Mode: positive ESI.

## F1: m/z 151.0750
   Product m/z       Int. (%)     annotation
      151.0752          24.38    precursor
      123.0438         100.00 C7H7O2+ (C2H4 lost)
      109.1010           4.10
      109.0647          71.63 C7H9O+ (C2H2O lost)
      107.0853           3.17
       95.0854           6.86 C7H11+ (C2O2 lost)
       93.0697           3.40
       81.0699           5.05 C6H9+ (C3H2O2 lost)
Interpretation: Ion formula C9H11O2+; adduct and structure open. Estimated probability 1.00. Retention 3.1 min.

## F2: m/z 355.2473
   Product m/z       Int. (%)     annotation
      301.2150          69.82 C20H29O2+ (3 H2O lost)
      161.0958          69.09 C11H13O+ (C9H22O4 lost)
      145.1009         100.00      C11H13+
      139.1115          70.17      C9H15O+
      135.1165          57.47      C10H15+
      133.1009          94.04      C10H13+
      121.1009          66.16       C9H13+
      119.0853          59.62       C9H11+
      111.1166          99.66       C8H15+
      107.0853          57.57       C8H11+
Interpretation: Ion formula C20H35O5+; adduct and structure open. Estimated probability 1.00. Retention 3.1 min.

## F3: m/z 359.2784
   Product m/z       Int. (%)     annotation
      305.2463          39.92 C20H33O2+ (3 H2O lost)
      149.1322          69.04      C11H17+
      137.1322          33.20      C10H17+
      123.1165         100.00       C9H15+
      121.1009          42.70       C9H13+
      109.1009          42.60       C8H13+
      107.0853          51.37       C8H11+
       95.0853          85.30       C7H11+
       93.0697          35.96        C7H9+
       81.0699          88.62        C6H9+
Interpretation: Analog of FA 18:1;O2; mass difference +44.0262, +C2H4O. (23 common, 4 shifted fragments) Likely C20H38O5, observed as [M+H]+. Treat the relationship as a lead only. Retention 3.1 min.

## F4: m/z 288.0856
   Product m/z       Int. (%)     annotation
      288.0860          17.03    precursor
      270.2212           5.37
      140.0339         100.00 C6H6NO3+ (C9H8O2 lost)
      112.0391          55.91 C5H6NO2+ (C10H8O3 lost)
Interpretation: Formula C15H13NO5 ([M+H]+), rings plus double bonds: 10. No structure assigned. Retention 3.1 min.

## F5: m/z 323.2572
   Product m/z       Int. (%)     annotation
      149.1322          44.63 C11H17+ (C9H18O3 lost)
      139.1115          67.24 C9H15O+ (C11H20O2 lost)
      123.1165          67.68       C9H15+
      121.1009          57.23       C9H13+
      109.1009          52.88       C8H13+
      107.0853          65.33       C8H11+
       97.1010          64.99       C7H13+
       95.0853         100.00       C7H11+
       93.0697          48.36        C7H9+
       81.0699          71.73        C6H9+
Interpretation: Ion formula C20H35O3+; adduct and structure open. Estimated probability 0.99. Retention 3.1 min.

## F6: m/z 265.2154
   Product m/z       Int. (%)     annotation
      147.1165          41.09 C11H15+ (C6H14O2 lost)
      121.1009          13.88 C9H13+ (C8H16O2 lost)
      119.0852          15.22 C9H11+ (C8H18O2 lost)
      111.0802          25.39 C7H11O+ (C10H18O lost)
      107.0853          62.99 C8H11+ (C9H18O2 lost)
      105.0697          55.22 C8H9+ (C9H20O2 lost)
       95.0853          30.52 C7H11+ (C10H18O2 lost)
       93.0697          19.75 C7H9+ (C10H20O2 lost)
       85.0647         100.00 C5H9O+ (C12H20O lost)
       81.0698          22.57 C6H9+ (C11H20O2 lost)
Interpretation: Ion formula C17H29O2+; adduct and structure open. Estimated probability 0.99. Retention 3.2 min.

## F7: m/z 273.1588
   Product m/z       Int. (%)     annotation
      273.1589         100.00    precursor
      245.1279           1.63 C14H17N2O2+ (C2H4 lost)
      244.1200          29.10 C14H16N2O2+•
      243.1121           1.24 C14H15N2O2+ (C2H6 lost)
      227.1173           1.47 C14H15N2O+ (C2H6O lost)
      187.1223           0.97
      153.1019          15.33 C8H13N2O+ (C8H8O lost)
      136.0990           1.16
      135.0913          14.12 C8H11N2+ (C8H10O2 lost)
       94.0649           3.66 C6H8N+ (C10H13NO2 lost)
Interpretation: Best ion formula, uncertain: C16H21N2O2+. Another ion of the same compound would help confirm this. Estimated probability 0.62. Retention 3.2 min.

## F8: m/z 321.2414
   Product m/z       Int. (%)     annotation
      321.2412          54.35    precursor
      133.1009          56.84 C10H13+ (C10H20O3 lost)
      121.1009          70.65       C9H13+
      119.0853          62.99       C9H11+
      109.1010          66.85       C8H13+
      107.0853          83.11       C8H11+
      105.0697          53.91        C8H9+
       95.0853         100.00       C7H11+
       93.0697          71.00        C7H9+
       81.0699          77.25        C6H9+
Interpretation: Ion formula C20H33O3+; adduct and structure open. Estimated probability 1.00. Retention 3.2 min.

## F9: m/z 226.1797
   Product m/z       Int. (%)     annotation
      191.1426         100.00 C13H19O+ (H2O + NH3 lost)
      173.1322          20.30 C13H17+ (2 H2O + NH3 lost)
      163.1478           9.48 C12H19+ (CH5NO2 lost)
      135.0801           5.06
      133.1009          29.96 C10H13+ (C3H11NO2 lost)
      131.0853           5.30 C10H11+ (C3H13NO2 lost)
      123.1165          56.05 C9H15+ (C4H9NO2 lost)
      123.0803           5.75 C8H11O+ (C5H13NO lost)
      121.1009          13.34 C9H13+ (C4H11NO2 lost)
      107.0853           9.45 C8H11+ (C5H13NO2 lost)
Interpretation: Ion C13H24NO2+, likely [M+NH4]+ of C13H20O2; structure open. Estimated probability 0.95. Retention 3.2 min.
Chance of each structure for C13H20O2 [M+NH4]+: CC(=O)C=CC12OC1(C)CCCC2(C)C, p=0.14; 2,6-dimethyl-10-oxoundeca-2,6-dienal, CC(=O)CCC=C(C)CCC=C(C)C=O, p=0.04; 8-(3,3-dimethyloxiran-2-yl)-6-methylocta-3,5-dien-2-one, CC(=O)C=CC=C(C)CCC1OC1(C)C, p=0.03; CC(=O)CCC1C(C)=CCC(=O)C1(C)C (in silico), p=0.03; not listed, p=0.76

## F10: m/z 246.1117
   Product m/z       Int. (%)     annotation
      246.1118          11.94    precursor
      165.0543          21.33 C9H9O3+ (C5H7N lost)
      151.0750         100.00 C9H11O2+ (C5H5NO lost)
      137.0230           4.61 C7H5O3+ (C7H11N lost)
      133.0281           8.93 C8H5O2+ (C6H11NO lost)
      123.0438          30.88 C7H7O2+ (C7H9NO lost)
       94.0286           4.33 C5H4NO+ (C9H12O2 lost)
Interpretation: Ion formula C14H16NO3+; adduct and structure open. Estimated probability 1.00. Retention 3.2 min.

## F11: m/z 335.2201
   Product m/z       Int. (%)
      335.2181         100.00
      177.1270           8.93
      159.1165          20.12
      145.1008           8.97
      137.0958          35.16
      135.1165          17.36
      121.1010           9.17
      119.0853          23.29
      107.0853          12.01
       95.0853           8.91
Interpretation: Not annotated. Retention 3.2 min.

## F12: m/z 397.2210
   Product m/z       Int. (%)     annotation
      235.1688         100.00 C15H23O2+ (C6H10O5 lost)
      217.1584          84.64 C15H21O+ (C6H12O6 lost)
      189.1634          97.70      C14H21+
      161.0957          40.52     C11H13O+
      133.1008          53.84      C10H13+
      119.0852          46.30       C9H11+
      109.1009          38.41       C8H13+
      107.0853          48.74       C8H11+
       95.0854          68.74       C7H11+
       81.0699          42.14        C6H9+
Interpretation: Ion C21H33O7+, likely [M+H]+ of C21H32O7; structure open. Estimated probability 0.94. Retention 3.2 min.

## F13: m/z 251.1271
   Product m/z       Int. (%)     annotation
      251.1272           8.26    precursor
      209.1167           8.26 C12H17O3+ (C2H2O lost)
      191.1062         100.00 C12H15O2+ (C2H4O2 lost)
      187.1113          10.32 C13H15O+ (CH2O2 + H2O lost)
      159.1165           7.83 C12H15+ (C2H4O4 lost)
      149.0594          18.05 C9H9O2+ (C5H10O2 lost)
      145.1008           4.82 C11H13+ (C3H6O4 lost)
      135.0437           8.05 C8H7O2+ (C6H12O2 lost)
      119.0853           3.87
      107.0853           4.43 C8H11+ (C6H8O4 lost)
Interpretation: Ion C14H19O4+, likely [M+H]+ of C14H18O4; structure open. Estimated probability 0.81. Retention 3.3 min.

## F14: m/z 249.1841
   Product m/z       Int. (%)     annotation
      249.1844          76.22    precursor
      175.1478          84.47 C13H19+ (C3H6O2 lost)
      147.1165          46.73 C11H15+ (C5H10O2 lost)
      135.1165          67.14 C10H15+ (C6H10O2 lost)
      133.1009         100.00 C10H13+ (C6H12O2 lost)
      121.1009          57.28 C9H13+ (C7H12O2 lost)
      119.0853          63.62 C9H11+ (C7H14O2 lost)
      107.0853          62.16 C8H11+ (C8H14O2 lost)
       95.0854          46.04 C7H11+ (C9H14O2 lost)
       93.0697          41.04 C7H9+ (C9H16O2 lost)
Interpretation: Ion formula C16H25O2+; adduct and structure open. Estimated probability 1.00. Retention 3.3 min.

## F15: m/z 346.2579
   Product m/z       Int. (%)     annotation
      275.1996          36.82 C18H27O2+ (H9NO3 lost)
      173.1169         100.00 C9H17O3+ (C9H19NO2 lost)
      155.1062          36.50 C9H15O2+ (C9H21NO3 lost)
      125.0958          16.85      C8H13O+
      119.0852          16.56       C9H11+
      109.1009          60.64       C8H13+
      107.0853          29.42       C8H11+
       95.0853          19.40       C7H11+
       93.0697          15.95        C7H9+
       81.0698          23.13        C6H9+
Interpretation: Ion C18H36NO5+, likely [M+NH4]+ of C18H32O5; structure open. Estimated probability 0.98. Retention 3.3 min.

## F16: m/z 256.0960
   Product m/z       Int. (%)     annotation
      256.0950           3.10    precursor
      228.1015          90.77 C14H14NO2+ (CO lost)
      210.0909          43.36 C14H12NO+ (CH2O2 lost)
      182.0960         100.00 C13H12N+ (C2H2O3 lost)
      180.0803           7.16 C13H10N+ (C2H4O3 lost)
      167.0726           4.16
      165.0696          15.44 C13H9+ (C2H5NO3 lost)
      115.0539           3.98
Interpretation: Ion C15H14NO3+, likely [M+H]+ of C15H13NO3; structure open. Estimated probability 0.80. Retention 3.3 min.
Chance of each structure for C15H13NO3 [M+H]+: O=Cc1ccc2n1C(Cc1ccccc1)C(=O)OC2, p=0.31; not listed, p=0.69

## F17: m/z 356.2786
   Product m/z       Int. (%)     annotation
      187.1477          21.85 C14H19+ (C6H19NO4 lost)
      177.1270          23.11 C12H17O+ (C8H21NO3 lost)
      163.1115          24.35 C11H15O+ (C9H23NO3 lost)
      159.1165          24.15 C12H15+ (C8H23NO4 lost)
      145.1009          26.37      C11H13+
      119.0853          27.17       C9H11+
      111.0802          32.42      C7H11O+
      105.0697          94.58        C8H9+
       95.0853          20.14       C7H11+
       85.0647         100.00       C5H9O+
Interpretation: Ion formula C20H38NO4+; adduct and structure open. Estimated probability 1.00. Retention 3.3 min.

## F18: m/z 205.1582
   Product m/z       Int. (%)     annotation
      205.1582          80.91    precursor
      187.1477          65.67 C14H19+ (H2O lost)
      159.1166          38.57 C12H15+ (C2H6O lost)
      147.1165          81.35 C11H15+ (C3H6O lost)
      145.1009         100.00 C11H13+ (C3H8O lost)
      131.0852          95.90 C10H11+ (C4H10O lost)
      121.1009          21.19 C9H13+ (C5H8O lost)
      119.0853          31.01 C9H11+ (C5H10O lost)
      107.0853          25.81 C8H11+ (C6H10O lost)
      105.0697          54.83 C8H9+ (C6H12O lost)
Interpretation: Ion formula C14H21O+; adduct and structure open. Estimated probability 1.00. Retention 3.3 min.

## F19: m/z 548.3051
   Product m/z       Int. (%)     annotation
      205.1583          15.05     C14H21O+
      187.1476          27.00      C14H19+
      159.1166           9.30      C12H15+
      147.0648          12.14     C6H11O4+
      145.1009          12.73      C11H13+
      131.0852          40.50      C10H11+
      129.0543          41.11      C6H9O3+
      105.0697           9.06        C8H9+
       85.0283         100.00      C4H5O2+
       83.0491          11.26       C5H7O+
Interpretation: Ion C26H46NO11+, likely [M+NH4]+ of C26H42O11; structure open. Likely class: Organooxygen compounds. Estimated probability 0.99. Retention 3.3 min.
Chance of each structure for C26H42O11 [M+NH4]+: C=C(C)C1CCC2=C(C1)C(C)C(OC1OC(CO)C(O)C(O)C1OC1OC(C)C(O)C(O)C1O)C(O)C2 (in silico), p=0.19; C=C(C)C1CCC2=C(C1)C(C)C(OC1OC(COC3OC(C)C(O)C(O)C3O)C(O)C(O)C1O)C(O)C2 (in silico), p=0.04; not listed, p=0.77

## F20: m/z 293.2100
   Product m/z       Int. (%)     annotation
      293.2106          41.09    precursor
      275.1996         100.00 C18H27O2+ (H2O lost)
      147.1165          46.68 C11H15+ (C7H14O3 lost)
      133.1009          45.36 C10H13+ (C8H16O3 lost)
      119.0853          48.00 C9H11+ (C9H18O3 lost)
      107.0853          56.59 C8H11+ (C10H18O3 lost)
      105.0697          52.00 C8H9+ (C10H20O3 lost)
       95.0853          49.49 C7H11+ (C11H18O3 lost)
       93.0697          45.31        C7H9+
       81.0699          68.85        C6H9+
Interpretation: Ion formula C18H29O3+; adduct and structure open. Likely class: Fatty Acyls. Estimated probability 1.00. Retention 3.3 min.

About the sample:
MS platform: Q Exactive
Study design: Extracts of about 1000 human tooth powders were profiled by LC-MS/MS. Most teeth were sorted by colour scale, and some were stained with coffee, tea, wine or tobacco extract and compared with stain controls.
Extract: methanol-water (1:1)
Material: tobacco stain extract
Run type: standard
Method: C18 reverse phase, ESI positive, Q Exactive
Dataset: phase2 1000 teeth
Tags: Teeth, Stains
MassIVE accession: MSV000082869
